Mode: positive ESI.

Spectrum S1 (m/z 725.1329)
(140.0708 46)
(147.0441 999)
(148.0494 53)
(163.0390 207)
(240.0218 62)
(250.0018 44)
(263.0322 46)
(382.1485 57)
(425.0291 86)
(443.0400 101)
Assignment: Unknown. Elutes at 103 s.

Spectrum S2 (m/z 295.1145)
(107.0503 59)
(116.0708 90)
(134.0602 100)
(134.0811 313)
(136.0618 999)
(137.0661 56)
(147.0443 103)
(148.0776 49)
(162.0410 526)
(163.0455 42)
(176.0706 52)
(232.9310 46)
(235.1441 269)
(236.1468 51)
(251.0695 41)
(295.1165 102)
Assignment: C11H15N6O4+; most likely C11H14N6O4 as [M+H]+. No structure assigned. Elutes at 104 s.
Structure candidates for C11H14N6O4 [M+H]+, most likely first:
21% COC(=O)C(NC(=O)Nc1ncnc2nc[nH]c12)C(C)O (in silico)
79% none of these
Annotated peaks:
295.1165 precursor
162.0410 C6H4N5O+
136.0618 C5H6N5+
134.0811 C5H12NO3+
134.0602 C8H8NO+
116.0708 C5H10NO2+

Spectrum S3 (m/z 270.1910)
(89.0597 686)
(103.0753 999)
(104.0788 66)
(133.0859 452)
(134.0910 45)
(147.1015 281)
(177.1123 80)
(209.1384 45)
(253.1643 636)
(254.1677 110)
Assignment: 2,5,8,11,14-Pentaoxahexadecan-16-ol, COCCOCCOCCOCCOCCO; C11H24O6, [M+NH4]+. No standard was run. Class: Organooxygen compounds. Elutes at 104 s.
Structure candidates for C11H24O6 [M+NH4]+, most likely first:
95% 2,5,8,11,14-Pentaoxahexadecan-16-ol, COCCOCCOCCOCCOCCO
5% none of these
Annotated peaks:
253.1643 C11H25O6+ loss of NH3
209.1384 C9H21O5+ loss of C2H7NO
177.1123 C8H17O4+ loss of C3H11NO2
147.1015 C7H15O3+ (piece *CCOCCOCCOC)
103.0753 C5H11O2+ (piece *CCOCCOC)
89.0597 C4H9O2+

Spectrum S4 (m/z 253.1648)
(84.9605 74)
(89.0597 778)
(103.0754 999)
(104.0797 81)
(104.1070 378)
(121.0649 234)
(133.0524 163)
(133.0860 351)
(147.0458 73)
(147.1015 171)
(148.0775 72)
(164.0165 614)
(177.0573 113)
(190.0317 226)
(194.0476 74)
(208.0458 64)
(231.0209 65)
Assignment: C11H25O6+; most likely C11H24O6 as [M+H]+. No structure assigned. Class: Organooxygen compounds. Elutes at 105 s.
Structure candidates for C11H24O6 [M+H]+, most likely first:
23% 2,5,8,11,14-Pentaoxahexadecan-16-ol, COCCOCCOCCOCCOCCO
77% none of these
Annotated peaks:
147.1015 C7H15O3+
121.0649 C8H9O+
103.0754 C5H11O2+
89.0597 C4H9O2+

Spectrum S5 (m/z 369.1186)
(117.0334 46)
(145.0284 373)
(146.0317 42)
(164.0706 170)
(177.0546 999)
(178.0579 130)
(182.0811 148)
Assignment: Tentative: 4-Feruloylquinic acid (C17H20O9, [M+H]+), COc1cc(C=CC(=O)OC2C(O)CC(O)(C(=O)O)CC2O)ccc1O, or a close isomer. Alternative with the same formula: Methyl chlorogenate (COC(=O)C1(O)CC(O)C(O)C(OC(=O)C=Cc2ccc(O)c(O)c2)C1). Elutes at 105 s.
Annotated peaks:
177.0546 C10H9O3+
145.0284 C9H5O2+
117.0334 C8H5O+

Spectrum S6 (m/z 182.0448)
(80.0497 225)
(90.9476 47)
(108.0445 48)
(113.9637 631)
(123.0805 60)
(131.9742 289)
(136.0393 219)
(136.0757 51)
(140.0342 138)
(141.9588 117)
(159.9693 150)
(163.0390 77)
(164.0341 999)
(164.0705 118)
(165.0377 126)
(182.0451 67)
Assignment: C8H8NO4+; most likely C8H7NO4 as [M+H]+. No structure assigned. Elutes at 106 s.
Structure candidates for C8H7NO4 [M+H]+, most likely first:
10% DIBOA, O=C1C(O)Oc2ccccc2N1O
8% 4-aminophthalic acid, Nc1ccc(C(=O)O)c(C(=O)O)c1
4% 3-Aminophthalic acid, Nc1cccc(C(=O)O)c1C(=O)O
78% none of these
Annotated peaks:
182.0451 precursor
164.0341 C8H6NO3+ loss of H2O
140.0342 C6H6NO3+ loss of C2H2O
136.0393 C7H6NO2+ loss of CH2O2
108.0445 C6H6NO+ loss of C2H2O3
80.0497 C5H6N+

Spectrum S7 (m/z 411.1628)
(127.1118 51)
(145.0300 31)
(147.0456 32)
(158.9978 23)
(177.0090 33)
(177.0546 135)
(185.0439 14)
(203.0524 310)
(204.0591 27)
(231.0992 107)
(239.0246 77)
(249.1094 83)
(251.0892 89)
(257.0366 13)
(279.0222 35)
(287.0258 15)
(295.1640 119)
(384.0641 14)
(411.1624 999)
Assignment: C18H28NaO9+; most likely C18H28O9 as [M+Na]+. No structure assigned. Elutes at 107 s.
Structure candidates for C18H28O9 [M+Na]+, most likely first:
8% CC=CC(CC1C(=O)CCC1CC(=O)O)OC1OC(CO)C(O)C(O)C1O
4% beta-Glucopyranosyl-11-hydroxyjasmonic acid, CC(C=CCC1C(=O)CCC1CC(=O)O)OC1OC(CO)C(O)C(O)C1O
88% none of these
Annotated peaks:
411.1624 precursor
251.0892 C11H16NaO5+
249.1094 C12H18NaO4+
231.0992 C12H16NaO3+
203.0524 C6H12NaO6+
185.0439 C8H9O5+
177.0546 C10H9O3+
127.1118 C8H15O+

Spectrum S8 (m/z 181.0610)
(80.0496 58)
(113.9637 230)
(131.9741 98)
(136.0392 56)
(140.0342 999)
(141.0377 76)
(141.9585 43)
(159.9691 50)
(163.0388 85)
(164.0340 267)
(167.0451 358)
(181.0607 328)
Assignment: Composition C8H9N2O3+; not identified further. Class: Pyridines and derivatives. Elutes at 108 s.
Annotated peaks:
181.0607 precursor
167.0451 C7H7N2O3+ loss of CH2
164.0340 C8H6NO3+ loss of NH3
140.0342 C6H6NO3+ loss of C2H3N
136.0392 C7H6NO2+ loss of CH3NO
80.0496 C5H6N+

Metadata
Organism: Zea mays with Bacillus subtilis
Mass spectrometer: Q-Exactive
Preparation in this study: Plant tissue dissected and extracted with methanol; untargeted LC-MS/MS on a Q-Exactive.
Extract: methanol
Treatment: Bacillus subtilis inoculation
Material: corn plant tissue
Data set: Corn-Bacillus Interaction V
Repository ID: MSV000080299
